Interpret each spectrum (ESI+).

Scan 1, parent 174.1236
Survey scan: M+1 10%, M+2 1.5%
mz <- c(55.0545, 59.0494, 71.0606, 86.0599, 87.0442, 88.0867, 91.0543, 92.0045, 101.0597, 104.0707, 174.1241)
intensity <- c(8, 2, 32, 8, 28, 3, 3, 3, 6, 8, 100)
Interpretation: Likely formula C7H15N3O2 ([M+H]+, ion C7H16N3O2+). Estimated probability 0.90. RT = 7.1 min Collision energy 53.
Ranked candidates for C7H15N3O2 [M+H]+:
  0.13 4-[[amino(dimethylamino)methylidene]amino]butanoic acid, CN(C)C(N)=NCCCC(=O)O
  0.87 something else

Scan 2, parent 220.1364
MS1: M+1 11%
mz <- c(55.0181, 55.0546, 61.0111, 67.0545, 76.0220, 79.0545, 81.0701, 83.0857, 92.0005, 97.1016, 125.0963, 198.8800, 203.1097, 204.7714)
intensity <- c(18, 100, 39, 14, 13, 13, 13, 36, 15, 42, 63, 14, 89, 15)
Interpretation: Composition C10H22NO2S+; not identified further. Estimated probability 0.96. RT = 7.2 min Collision energy 53.

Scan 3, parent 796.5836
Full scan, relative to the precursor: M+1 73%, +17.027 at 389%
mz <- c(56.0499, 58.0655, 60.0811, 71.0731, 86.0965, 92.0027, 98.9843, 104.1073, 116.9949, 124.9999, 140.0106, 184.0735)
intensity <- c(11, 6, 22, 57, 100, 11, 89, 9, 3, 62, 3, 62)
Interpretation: Composition C45H83NO8P+; not identified further. Likely class: Glycerophospholipids. Estimated probability 0.94. RT = 8.2 min Collision energy 53.

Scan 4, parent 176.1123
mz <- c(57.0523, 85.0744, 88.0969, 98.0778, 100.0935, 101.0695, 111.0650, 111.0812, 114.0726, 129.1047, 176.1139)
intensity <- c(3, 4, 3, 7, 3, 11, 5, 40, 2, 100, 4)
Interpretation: Unassigned. RT = 8.5 min Collision energy 53.

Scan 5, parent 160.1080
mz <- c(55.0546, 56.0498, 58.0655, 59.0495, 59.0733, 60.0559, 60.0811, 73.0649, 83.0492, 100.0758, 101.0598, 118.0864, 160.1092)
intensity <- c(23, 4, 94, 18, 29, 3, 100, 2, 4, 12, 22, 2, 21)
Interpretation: Composition C6H14N3O2+; not identified further. Estimated probability 0.99. RT = 8.9 min Collision energy 53.

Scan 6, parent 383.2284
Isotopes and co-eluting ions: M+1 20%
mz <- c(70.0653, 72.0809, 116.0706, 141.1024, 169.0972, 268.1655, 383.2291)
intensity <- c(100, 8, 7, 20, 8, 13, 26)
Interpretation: Likely formula C18H30N4O5 ([M+H]+, ion C18H31N4O5+). Likely class: Polypeptides. Estimated probability 0.99. RT = 9.2 min Collision energy 53.
Ranked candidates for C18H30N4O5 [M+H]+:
  0.20 CC(N)C(=O)N1CCCC1C(=O)NC(C(=O)N1CCCC1C(=O)O)C(C)C (in silico)
  0.80 something else

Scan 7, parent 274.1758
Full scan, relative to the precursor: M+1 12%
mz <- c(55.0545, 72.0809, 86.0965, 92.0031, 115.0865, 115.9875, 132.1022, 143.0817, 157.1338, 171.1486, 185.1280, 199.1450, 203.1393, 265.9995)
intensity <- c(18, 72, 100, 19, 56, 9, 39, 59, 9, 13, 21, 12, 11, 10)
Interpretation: Likely formula C12H23N3O4 ([M+H]+, ion C12H24N3O4+). Estimated probability 0.95. RT = 9.3 min Collision energy 53.
Ranked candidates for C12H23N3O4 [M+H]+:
  0.19 Ala-Ala-Leu, CC(C)CC(NC(=O)C(C)NC(=O)C(C)N)C(=O)O
  0.14 Ala-Ala-Ile, CCC(C)C(NC(=O)C(C)NC(=O)C(C)N)C(=O)O
  0.67 something else

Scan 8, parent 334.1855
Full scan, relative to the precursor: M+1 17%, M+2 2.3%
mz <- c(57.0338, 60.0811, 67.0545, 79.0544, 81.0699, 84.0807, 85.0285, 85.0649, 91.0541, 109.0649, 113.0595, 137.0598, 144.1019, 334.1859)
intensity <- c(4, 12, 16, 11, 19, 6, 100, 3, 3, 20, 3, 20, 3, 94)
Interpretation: Composition C15H28NO7+; not identified further. Likely class: Fatty Acyls. Estimated probability 1.00. RT = 9.3 min Collision energy 53.

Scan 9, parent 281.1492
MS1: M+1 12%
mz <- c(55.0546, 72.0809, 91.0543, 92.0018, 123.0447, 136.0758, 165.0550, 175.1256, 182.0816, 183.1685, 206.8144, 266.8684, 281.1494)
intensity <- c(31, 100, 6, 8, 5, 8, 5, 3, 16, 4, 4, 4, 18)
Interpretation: Neutral formula C14H20N2O4 ([M+H]+); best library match Val-Tyr, SMILES CC(C)C(N)C(=O)NC(Cc1ccc(O)cc1)C(=O)O. (Carboxylic acids and derivatives). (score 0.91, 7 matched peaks). RT = 9.4 min Collision energy 53.

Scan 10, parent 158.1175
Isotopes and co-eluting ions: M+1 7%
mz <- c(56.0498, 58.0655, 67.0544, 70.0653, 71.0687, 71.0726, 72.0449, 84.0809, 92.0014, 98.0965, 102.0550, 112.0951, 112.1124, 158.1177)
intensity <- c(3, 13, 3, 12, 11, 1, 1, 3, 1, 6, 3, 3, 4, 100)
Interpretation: Composition C8H16NO2+; not identified further. Estimated probability 0.98. RT = 9.8 min Collision energy 53.

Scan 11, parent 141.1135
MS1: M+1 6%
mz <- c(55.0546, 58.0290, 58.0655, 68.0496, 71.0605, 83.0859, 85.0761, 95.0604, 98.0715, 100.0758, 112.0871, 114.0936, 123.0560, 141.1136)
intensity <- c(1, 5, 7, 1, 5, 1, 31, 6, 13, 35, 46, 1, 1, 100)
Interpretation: Composition C6H13N4+; not identified further. Estimated probability 0.99. RT = 10.7 min Collision energy 53.

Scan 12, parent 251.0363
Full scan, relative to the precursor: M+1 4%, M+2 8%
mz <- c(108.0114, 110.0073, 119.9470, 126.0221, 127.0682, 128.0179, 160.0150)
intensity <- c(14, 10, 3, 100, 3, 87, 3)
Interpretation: Composition C4H15N2O6S2+; not identified further. Estimated probability 0.99. RT = 11.0 min Collision energy 53.

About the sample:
Instrument: Thermo Q Exactive Orbitrap
Run details: run type: pooled QC; chromatography: HILIC; Merck SeQuant ZIC-HILIC (150 x 2.1 mm, 5 µm); treatment group: Quality Control; material: Duodenum; sample source: Quality Control
Title: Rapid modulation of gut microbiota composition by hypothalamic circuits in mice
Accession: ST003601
